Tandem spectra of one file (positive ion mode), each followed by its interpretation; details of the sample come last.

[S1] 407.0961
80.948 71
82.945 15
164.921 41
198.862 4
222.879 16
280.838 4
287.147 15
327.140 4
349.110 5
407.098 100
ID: No annotation. Eluted at 0.7 min.

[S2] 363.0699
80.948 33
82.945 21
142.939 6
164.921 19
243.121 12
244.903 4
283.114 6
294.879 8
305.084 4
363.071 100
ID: Unassigned. Eluted at 0.7 min.

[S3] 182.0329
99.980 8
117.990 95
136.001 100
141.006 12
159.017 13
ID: No annotation. Eluted at 0.6 min.

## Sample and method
Source given for the study: environmental samples
Mass spectrometer: Q Exactive
Sample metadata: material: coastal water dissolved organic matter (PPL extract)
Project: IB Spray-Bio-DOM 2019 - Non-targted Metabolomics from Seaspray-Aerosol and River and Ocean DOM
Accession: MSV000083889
